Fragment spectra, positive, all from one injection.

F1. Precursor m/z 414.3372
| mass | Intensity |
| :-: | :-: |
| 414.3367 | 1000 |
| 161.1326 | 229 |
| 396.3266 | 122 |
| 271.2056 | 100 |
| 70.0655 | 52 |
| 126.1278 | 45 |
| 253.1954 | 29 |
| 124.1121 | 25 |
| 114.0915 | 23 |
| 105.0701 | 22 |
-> Likely formula C27H43NO2 ([M+H]+, ion C27H44NO2+). Class: Steroids and steroid derivatives. Estimated probability 0.98. tR 290 s.
Peak assignments: 70.0655 C4H8N+; 105.0701 C8H9+; 114.0915 C6H12NO+; 124.1121 C8H14N+; 126.1278 C8H16N+; 161.1326 C12H17+; 253.1954 C19H25+; 271.2056 C19H27O+; 396.3266 C27H42NO+; 414.3367 precursor

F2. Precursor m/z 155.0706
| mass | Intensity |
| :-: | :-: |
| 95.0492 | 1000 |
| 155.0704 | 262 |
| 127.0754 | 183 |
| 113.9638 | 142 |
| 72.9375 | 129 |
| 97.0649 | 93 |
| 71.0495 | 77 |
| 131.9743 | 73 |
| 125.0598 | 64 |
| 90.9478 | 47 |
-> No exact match. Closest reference: 3,4-Dimethoxy-5-hydroxybenzaldehyde, COc1cc(C=O)cc(O)c1OC ([M+H]+ 183.0652), shifted by -27.9949 (-CO). That gives C8H10O3 ([M+H]+). The link is tentative. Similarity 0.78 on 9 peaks. tR 301 s.
Peak assignments: 95.0492 C6H7O+; 127.0754 C7H11O2+; 155.0704 precursor

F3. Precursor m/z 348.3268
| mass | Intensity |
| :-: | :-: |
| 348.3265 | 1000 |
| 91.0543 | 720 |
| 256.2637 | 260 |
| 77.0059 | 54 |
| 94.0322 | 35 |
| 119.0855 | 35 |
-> The ion is C23H42NO+. Class: Benzene and substituted derivatives. Estimated probability 1.00. tR 302 s.
Peak assignments: 91.0543 C7H7+; 119.0855 C9H11+; 256.2637 C16H34NO+; 348.3265 precursor

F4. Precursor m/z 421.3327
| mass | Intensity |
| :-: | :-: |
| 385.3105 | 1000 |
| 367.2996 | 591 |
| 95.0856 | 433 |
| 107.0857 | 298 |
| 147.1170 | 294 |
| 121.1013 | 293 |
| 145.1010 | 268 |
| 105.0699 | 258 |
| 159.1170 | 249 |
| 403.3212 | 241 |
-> The ion is C26H45O4+. Class: Steroids and steroid derivatives. Estimated probability 1.00. tR 303 s.
Peak assignments: 95.0856 C7H11+; 105.0699 C8H9+; 107.0857 C8H11+; 145.1010 C11H13+; 147.1170 C11H15+; 159.1170 C12H15+; 367.2996 C26H39O+; 385.3105 C26H41O2+; 403.3212 C26H43O3+

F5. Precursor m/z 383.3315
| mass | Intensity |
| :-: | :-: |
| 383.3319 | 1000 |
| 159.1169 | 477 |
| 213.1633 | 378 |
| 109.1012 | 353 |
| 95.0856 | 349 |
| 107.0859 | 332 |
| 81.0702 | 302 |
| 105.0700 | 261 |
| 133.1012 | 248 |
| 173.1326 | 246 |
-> The ion is C27H43O+. Class: Steroids and steroid derivatives. Estimated probability 1.00. tR 304 s.
Peak assignments: 81.0702 C6H9+; 95.0856 C7H11+; 105.0700 C8H9+; 107.0859 C8H11+; 109.1012 C8H13+; 133.1012 C10H13+; 159.1169 C12H15+; 173.1326 C13H17+; 213.1633 C16H21+; 383.3319 precursor
Structure candidates, most likely first: 25% 7-dehydrodesmosterol, CC(C)=CCCC(C)C1CCC2C3=CC=C4CC(O)CCC4(C)C3CCC21C as [M+H]+; 8% cholest-5-ene-3beta,7alpha,26-triol, CC(CO)CCCC(C)C1CCC2C3C(O)C=C4CC(O)CCC4(C)C3CCC12C as [M+H-2H2O]+; 3% 24,26-dihydroxycholesterol, CC(CO)C(O)CCC(C)C1CCC2C3CC=C4CC(O)CCC4(C)C3CCC12C as [M+H-2H2O]+; 64% other

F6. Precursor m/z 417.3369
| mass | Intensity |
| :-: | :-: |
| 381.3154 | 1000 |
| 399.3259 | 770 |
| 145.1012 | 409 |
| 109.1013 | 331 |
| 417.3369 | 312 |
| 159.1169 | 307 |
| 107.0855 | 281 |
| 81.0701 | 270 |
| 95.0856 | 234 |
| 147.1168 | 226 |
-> The ion is C27H45O3+. Class: Steroids and steroid derivatives. Estimated probability 1.00. tR 310 s.
Peak assignments: 81.0701 C6H9+; 95.0856 C7H11+; 107.0855 C8H11+; 109.1013 C8H13+; 145.1012 C11H13+; 147.1168 C11H15+; 159.1169 C12H15+; 381.3154 C27H41O+; 399.3259 C27H43O2+; 417.3369 precursor

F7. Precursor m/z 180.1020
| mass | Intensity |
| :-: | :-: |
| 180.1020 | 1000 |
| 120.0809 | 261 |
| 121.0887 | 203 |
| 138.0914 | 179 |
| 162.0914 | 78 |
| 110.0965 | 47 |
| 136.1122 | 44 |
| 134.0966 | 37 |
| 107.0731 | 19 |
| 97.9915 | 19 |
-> The ion is C10H14NO2+. Class: Pyridines and derivatives. Estimated probability 1.00. tR 312 s.
Peak assignments: 110.0965 C7H12N+; 120.0809 C8H10N+; 134.0966 C9H12N+; 136.1122 C9H14N+; 138.0914 C8H12NO+; 162.0914 C10H12NO+; 180.1020 precursor

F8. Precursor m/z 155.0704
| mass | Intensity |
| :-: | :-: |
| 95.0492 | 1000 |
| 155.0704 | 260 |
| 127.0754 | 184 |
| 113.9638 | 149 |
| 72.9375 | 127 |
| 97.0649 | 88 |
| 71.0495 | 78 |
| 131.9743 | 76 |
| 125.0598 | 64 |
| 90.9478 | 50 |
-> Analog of 3,4-Dimethoxy-5-hydroxybenzaldehyde (COc1cc(C=O)cc(O)c1OC); mass difference -27.9949, -CO. Likely C8H10O3, observed as [M+H]+. The formula is firmer than the structure. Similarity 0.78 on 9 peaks. tR 316 s.
Peak assignments: 95.0492 C6H7O+; 127.0754 C7H11O2+; 155.0704 precursor

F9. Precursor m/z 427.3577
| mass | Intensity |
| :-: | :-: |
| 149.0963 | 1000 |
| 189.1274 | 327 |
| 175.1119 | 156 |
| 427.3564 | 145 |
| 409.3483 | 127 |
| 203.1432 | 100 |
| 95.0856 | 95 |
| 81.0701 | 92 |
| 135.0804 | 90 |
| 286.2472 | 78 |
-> The ion is C29H47O2+. Class: Prenol lipids. Estimated probability 0.99. tR 318 s.
Peak assignments: 81.0701 C6H9+; 95.0856 C7H11+; 135.0804 C9H11O+; 149.0963 C10H13O+; 175.1119 C12H15O+; 189.1274 C13H17O+; 203.1432 C14H19O+; 427.3564 precursor

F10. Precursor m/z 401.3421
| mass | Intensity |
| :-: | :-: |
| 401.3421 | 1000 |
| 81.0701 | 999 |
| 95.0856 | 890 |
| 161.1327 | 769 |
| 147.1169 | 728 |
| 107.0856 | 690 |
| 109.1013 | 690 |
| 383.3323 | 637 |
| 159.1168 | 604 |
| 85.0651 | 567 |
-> The ion is C27H45O2+. Estimated probability 1.00. tR 319 s.
Peak assignments: 81.0701 C6H9+; 85.0651 C5H9O+; 95.0856 C7H11+; 107.0856 C8H11+; 109.1013 C8H13+; 147.1169 C11H15+; 159.1168 C12H15+; 161.1327 C12H17+; 383.3323 C27H43O+; 401.3421 precursor

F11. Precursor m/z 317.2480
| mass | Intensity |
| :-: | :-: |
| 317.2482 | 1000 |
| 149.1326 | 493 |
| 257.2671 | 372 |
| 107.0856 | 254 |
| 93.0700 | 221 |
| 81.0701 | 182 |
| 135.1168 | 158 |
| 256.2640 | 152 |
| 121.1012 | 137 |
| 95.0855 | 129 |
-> The ion is C21H33O2+. Class: Steroids and steroid derivatives. Estimated probability 1.00. tR 322 s.
Peak assignments: 81.0701 C6H9+; 93.0700 C7H9+; 95.0855 C7H11+; 107.0856 C8H11+; 149.1326 C11H17+; 317.2482 precursor
Structure candidates for C21H32O2 [M+H]+, most likely first: 23% CC(=O)C1=CCC2C3CCC4CC(O)CCC4(C)C3CCC12C; 3% CC(=O)C1CC(=O)C2C3CCC4CCCCC4(C)C3CCC12C; 74% other

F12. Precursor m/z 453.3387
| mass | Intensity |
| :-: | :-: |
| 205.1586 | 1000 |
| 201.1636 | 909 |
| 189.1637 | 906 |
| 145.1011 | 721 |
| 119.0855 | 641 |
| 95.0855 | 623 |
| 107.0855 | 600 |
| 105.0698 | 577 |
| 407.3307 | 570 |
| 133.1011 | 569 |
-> The ion is C30H45O3+. Class: Prenol lipids. Estimated probability 1.00. tR 324 s.
Peak assignments: 95.0855 C7H11+; 105.0698 C8H9+; 107.0855 C8H11+; 119.0855 C9H11+; 133.1011 C10H13+; 145.1011 C11H13+; 189.1637 C14H21+; 201.1636 C15H21+; 205.1586 C14H21O+; 407.3307 C29H43O+

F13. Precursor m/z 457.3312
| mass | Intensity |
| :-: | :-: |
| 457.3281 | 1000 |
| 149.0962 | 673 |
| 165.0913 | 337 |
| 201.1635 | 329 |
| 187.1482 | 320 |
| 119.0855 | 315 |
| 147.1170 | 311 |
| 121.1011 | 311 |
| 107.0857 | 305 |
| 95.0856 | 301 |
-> Level 3: related to the [M+H]+ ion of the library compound, CC1(C(=O)O)CCC2(C)CCC3(C)C(=C2C1)CC(=O)C1C2(C)CCC(=O)C(C)(C)C2CCC13C, with -C (-12.0000 Da). That gives C29H44O4 ([M+H]+). The scaffold is a hypothesis. tR 329 s.
Peak assignments: 95.0856 C7H11+; 107.0857 C8H11+; 119.0855 C9H11+; 147.1170 C11H15+; 149.0962 C10H13O+; 187.1482 C14H19+; 457.3281 precursor

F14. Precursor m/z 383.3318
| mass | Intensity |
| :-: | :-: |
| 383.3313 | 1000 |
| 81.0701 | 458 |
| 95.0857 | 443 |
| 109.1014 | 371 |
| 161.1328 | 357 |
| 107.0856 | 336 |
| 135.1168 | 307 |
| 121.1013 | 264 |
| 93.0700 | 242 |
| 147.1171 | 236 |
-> The ion is C27H43O+. Class: Steroids and steroid derivatives. Estimated probability 0.96. tR 335 s.
Peak assignments: 81.0701 C6H9+; 93.0700 C7H9+; 95.0857 C7H11+; 107.0856 C8H11+; 109.1014 C8H13+; 147.1171 C11H15+; 161.1328 C12H17+; 383.3313 precursor
Structure candidates, most likely first: 4% 24,26-dihydroxycholesterol, CC(CO)C(O)CCC(C)C1CCC2C3CC=C4CC(O)CCC4(C)C3CCC12C as [M+H-2H2O]+; 4% CC(CCCC(C)C1CCC2C3CC=C4CC(O)CCC4(C)C3CCC12C)COO as [M+H-2H2O]+; 3% cholest-5-en-23-yn-3beta-ol, CC(C)C#CCC(C)C1CCC2C3CC=C4CC(O)CCC4(C)C3CCC12C as [M+H]+; 89% other

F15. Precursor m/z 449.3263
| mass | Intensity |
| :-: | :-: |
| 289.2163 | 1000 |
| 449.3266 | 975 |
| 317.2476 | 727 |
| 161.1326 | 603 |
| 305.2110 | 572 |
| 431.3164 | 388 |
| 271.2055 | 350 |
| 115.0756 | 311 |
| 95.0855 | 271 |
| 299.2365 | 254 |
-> The ion is C27H45O5+. Estimated probability 0.97. tR 338 s.
Peak assignments: 95.0855 C7H11+; 115.0756 C6H11O2+; 161.1326 C12H17+; 271.2055 C19H27O+; 289.2163 C19H29O2+; 299.2365 C21H31O+; 305.2110 C19H29O3+; 317.2476 C21H33O2+; 431.3164 C27H43O4+; 449.3266 precursor

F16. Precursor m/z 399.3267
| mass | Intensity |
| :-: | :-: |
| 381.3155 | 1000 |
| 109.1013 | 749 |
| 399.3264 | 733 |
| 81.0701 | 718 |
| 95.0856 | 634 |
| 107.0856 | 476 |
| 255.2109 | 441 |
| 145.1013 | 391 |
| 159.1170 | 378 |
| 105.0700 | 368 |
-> The ion is C27H43O2+. Class: Steroids and steroid derivatives. Estimated probability 1.00. tR 341 s.
Peak assignments: 81.0701 C6H9+; 95.0856 C7H11+; 105.0700 C8H9+; 107.0856 C8H11+; 109.1013 C8H13+; 145.1013 C11H13+; 159.1170 C12H15+; 255.2109 C19H27+; 381.3155 C27H41O+; 399.3264 precursor

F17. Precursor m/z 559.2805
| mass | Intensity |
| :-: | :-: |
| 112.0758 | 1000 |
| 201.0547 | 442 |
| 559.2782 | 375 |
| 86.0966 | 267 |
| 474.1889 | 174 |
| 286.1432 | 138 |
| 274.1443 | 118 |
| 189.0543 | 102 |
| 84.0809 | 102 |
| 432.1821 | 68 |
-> Likely formula C33H38N2O6 ([M+H]+, ion C33H39N2O6+). Estimated probability 0.97. tR 342 s.
Peak assignments: 84.0809 C5H10N+; 86.0966 C5H12N+; 112.0758 C6H10NO+; 189.0543 C11H9O3+; 201.0547 C12H9O3+; 274.1443 C16H20NO3+; 286.1432 C17H20NO3+; 432.1821 C26H26NO5+; 559.2782 precursor

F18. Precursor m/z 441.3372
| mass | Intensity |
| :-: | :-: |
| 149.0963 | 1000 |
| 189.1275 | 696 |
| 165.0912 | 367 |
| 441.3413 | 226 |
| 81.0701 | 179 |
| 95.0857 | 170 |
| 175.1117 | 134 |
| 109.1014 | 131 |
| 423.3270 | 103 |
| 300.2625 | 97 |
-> The ion is C29H45O3+. Estimated probability 1.00. tR 343 s.
Peak assignments: 81.0701 C6H9+; 95.0857 C7H11+; 109.1014 C8H13+; 149.0963 C10H13O+; 165.0912 C10H13O2+; 175.1117 C12H15O+; 189.1275 C13H17O+; 423.3270 C29H43O2+; 441.3413 precursor

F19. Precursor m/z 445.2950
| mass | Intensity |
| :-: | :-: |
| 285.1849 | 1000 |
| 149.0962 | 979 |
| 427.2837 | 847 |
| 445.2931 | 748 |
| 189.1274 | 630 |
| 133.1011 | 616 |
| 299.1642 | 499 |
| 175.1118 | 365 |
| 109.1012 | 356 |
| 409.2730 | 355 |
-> The ion is C27H41O5+. Estimated probability 0.99. tR 343 s.
Peak assignments: 109.1012 C8H13+; 133.1011 C10H13+; 149.0962 C10H13O+; 175.1118 C12H15O+; 189.1274 C13H17O+; 285.1849 C19H25O2+; 299.1642 C19H23O3+; 409.2730 C27H37O3+; 427.2837 C27H39O4+; 445.2931 precursor

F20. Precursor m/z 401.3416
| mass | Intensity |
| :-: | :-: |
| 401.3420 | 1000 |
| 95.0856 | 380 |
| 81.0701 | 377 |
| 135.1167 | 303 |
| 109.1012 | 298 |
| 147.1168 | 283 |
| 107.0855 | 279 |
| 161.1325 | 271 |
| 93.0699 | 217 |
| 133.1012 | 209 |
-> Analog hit: 24(S)-hydroxycholesterol | CC(C)C(O)CCC(C)C1CCC2C3CC=C4CC(O)CCC4(C)C3CCC12C | [M+H-H2O]+ | delta +15.9949 | +O. Ion formula C27H45O2+. Reads as an extra oxygen (hydroxylated or oxidized form). Treat the relationship as a lead only. tR 344 s.
Peak assignments: 81.0701 C6H9+; 93.0699 C7H9+; 95.0856 C7H11+; 107.0855 C8H11+; 109.1012 C8H13+; 133.1012 C10H13+; 147.1168 C11H15+; 161.1325 C12H17+; 401.3420 precursor

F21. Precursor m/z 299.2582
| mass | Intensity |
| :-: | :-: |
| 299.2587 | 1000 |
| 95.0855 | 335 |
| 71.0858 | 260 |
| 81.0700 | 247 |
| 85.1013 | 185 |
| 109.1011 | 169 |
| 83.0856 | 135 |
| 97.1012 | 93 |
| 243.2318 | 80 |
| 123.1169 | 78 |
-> The ion is C18H35O3+. Estimated probability 0.99. tR 346 s.
Peak assignments: 71.0858 C5H11+; 81.0700 C6H9+; 83.0856 C6H11+; 85.1013 C6H13+; 95.0855 C7H11+; 97.1012 C7H13+; 109.1011 C8H13+; 123.1169 C9H15+; 243.2318 C15H31O2+; 299.2587 precursor

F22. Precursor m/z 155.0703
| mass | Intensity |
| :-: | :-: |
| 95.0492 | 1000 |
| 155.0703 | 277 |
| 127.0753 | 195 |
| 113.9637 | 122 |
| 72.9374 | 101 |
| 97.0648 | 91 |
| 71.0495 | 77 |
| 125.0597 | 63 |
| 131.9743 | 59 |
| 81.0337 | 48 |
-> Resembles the [M+H]+ spectrum of 3,4-Dimethoxy-5-hydroxybenzaldehyde (COc1cc(C=O)cc(O)c1OC, m/z 183.0652); the precursor differs by -CO. So [M+H]+ of C8H10O3. Treat the relationship as a lead only. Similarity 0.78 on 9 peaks. tR 346 s.
Peak assignments: 95.0492 C6H7O+; 127.0753 C7H11O2+; 155.0703 precursor

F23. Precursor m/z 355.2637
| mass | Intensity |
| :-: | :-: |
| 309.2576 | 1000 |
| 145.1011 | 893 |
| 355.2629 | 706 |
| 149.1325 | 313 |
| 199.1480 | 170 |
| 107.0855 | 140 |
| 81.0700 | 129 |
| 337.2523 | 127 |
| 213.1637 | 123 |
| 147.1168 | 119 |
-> The ion is C24H35O2+. Class: Steroids and steroid derivatives. Possibly formed in the source. Estimated probability 1.00. tR 349 s.
Peak assignments: 81.0700 C6H9+; 107.0855 C8H11+; 145.1011 C11H13+; 147.1168 C11H15+; 149.1325 C11H17+; 199.1480 C15H19+; 213.1637 C16H21+; 309.2576 C23H33+; 337.2523 C24H33O+; 355.2629 precursor

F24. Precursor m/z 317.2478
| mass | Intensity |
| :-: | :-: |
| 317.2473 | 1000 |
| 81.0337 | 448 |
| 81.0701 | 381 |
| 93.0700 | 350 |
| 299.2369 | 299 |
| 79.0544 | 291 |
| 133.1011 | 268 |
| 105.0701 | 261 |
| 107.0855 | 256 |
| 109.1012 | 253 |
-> The ion is C21H33O2+. Estimated probability 0.96. tR 351 s.
Peak assignments: 79.0544 C6H7+; 81.0337 C5H5O+; 81.0701 C6H9+; 93.0700 C7H9+; 105.0701 C8H9+; 107.0855 C8H11+; 109.1012 C8H13+; 133.1011 C10H13+; 299.2369 C21H31O+; 317.2473 precursor

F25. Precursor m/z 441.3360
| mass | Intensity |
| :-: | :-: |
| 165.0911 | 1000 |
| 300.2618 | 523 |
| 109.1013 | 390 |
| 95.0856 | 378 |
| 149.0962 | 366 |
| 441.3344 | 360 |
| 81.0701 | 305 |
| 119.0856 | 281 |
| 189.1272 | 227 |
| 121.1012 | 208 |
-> The ion is C29H45O3+. Estimated probability 0.98. tR 351 s.
Peak assignments: 81.0701 C6H9+; 95.0856 C7H11+; 109.1013 C8H13+; 119.0856 C9H11+; 149.0962 C10H13O+; 165.0911 C10H13O2+; 189.1272 C13H17O+; 441.3344 precursor

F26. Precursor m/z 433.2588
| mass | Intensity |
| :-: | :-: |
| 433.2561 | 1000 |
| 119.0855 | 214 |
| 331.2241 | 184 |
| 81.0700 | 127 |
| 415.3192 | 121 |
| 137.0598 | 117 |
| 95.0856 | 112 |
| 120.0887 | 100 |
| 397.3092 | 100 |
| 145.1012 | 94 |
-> The ion is C25H37O6+. Estimated probability 0.99. tR 356 s.
Peak assignments: 81.0700 C6H9+; 95.0856 C7H11+; 119.0855 C9H11+; 137.0598 C8H9O2+; 145.1012 C11H13+; 433.2561 precursor

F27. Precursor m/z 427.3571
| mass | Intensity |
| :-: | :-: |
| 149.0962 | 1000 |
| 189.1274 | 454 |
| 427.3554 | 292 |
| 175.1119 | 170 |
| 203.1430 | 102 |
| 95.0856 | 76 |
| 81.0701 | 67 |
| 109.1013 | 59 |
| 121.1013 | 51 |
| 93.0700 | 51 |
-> The ion is C29H47O2+. Class: Prenol lipids. Estimated probability 1.00. tR 359 s.
Peak assignments: 81.0701 C6H9+; 93.0700 C7H9+; 95.0856 C7H11+; 109.1013 C8H13+; 149.0962 C10H13O+; 175.1119 C12H15O+; 189.1274 C13H17O+; 203.1430 C14H19O+; 427.3554 precursor

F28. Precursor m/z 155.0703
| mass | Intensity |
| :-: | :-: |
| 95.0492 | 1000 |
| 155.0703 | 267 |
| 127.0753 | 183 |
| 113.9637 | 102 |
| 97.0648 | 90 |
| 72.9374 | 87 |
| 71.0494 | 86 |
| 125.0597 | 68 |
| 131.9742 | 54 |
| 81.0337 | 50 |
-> Level 3: related to the [M+H]+ ion of 3,4-Dimethoxy-5-hydroxybenzaldehyde, COc1cc(C=O)cc(O)c1OC, with -CO (-27.9949 Da). Likely C8H10O3, observed as [M+H]+. The link is tentative. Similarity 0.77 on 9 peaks. tR 361 s.
Peak assignments: 95.0492 C6H7O+; 127.0753 C7H11O2+; 155.0703 precursor

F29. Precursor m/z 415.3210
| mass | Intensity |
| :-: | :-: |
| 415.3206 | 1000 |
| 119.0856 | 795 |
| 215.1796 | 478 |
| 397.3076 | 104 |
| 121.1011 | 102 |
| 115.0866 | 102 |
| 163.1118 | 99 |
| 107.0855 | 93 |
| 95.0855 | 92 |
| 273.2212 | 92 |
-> The ion is C27H43O3+. Estimated probability 1.00. tR 361 s.
Peak assignments: 95.0855 C7H11+; 107.0855 C8H11+; 119.0856 C9H11+; 163.1118 C11H15O+; 215.1796 C16H23+; 273.2212 C19H29O+; 415.3206 precursor

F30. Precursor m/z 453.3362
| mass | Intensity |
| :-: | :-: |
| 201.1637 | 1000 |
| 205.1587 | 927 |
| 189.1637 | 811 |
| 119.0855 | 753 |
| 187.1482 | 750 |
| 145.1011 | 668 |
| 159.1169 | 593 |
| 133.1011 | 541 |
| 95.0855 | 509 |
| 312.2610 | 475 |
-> The ion is C30H45O3+. Class: Prenol lipids. Estimated probability 1.00. tR 362 s.
Peak assignments: 95.0855 C7H11+; 119.0855 C9H11+; 133.1011 C10H13+; 145.1011 C11H13+; 159.1169 C12H15+; 187.1482 C14H19+; 189.1637 C14H21+; 201.1637 C15H21+; 205.1587 C14H21O+

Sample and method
The study covers: Homo sapiens, Solanum lycopersicum
Mass spectrometer: Q Exactive
Study design: Benchmark dataset of mixtures of four extracts (human serum reference material, two human fecal samples, tomato seedling) combined at defined ratios. Runs were acquired on a Q Exactive under three chromatographic conditions to test ordination methods on gradients of sample proportions.
Group: mixture percent fecal 1_fecal 2_tomato_serum: 50_50_0_0
Method: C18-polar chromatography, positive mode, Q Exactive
Extract: 70/30 methanol/water, SPE
Material: mixture of extracts
Dataset: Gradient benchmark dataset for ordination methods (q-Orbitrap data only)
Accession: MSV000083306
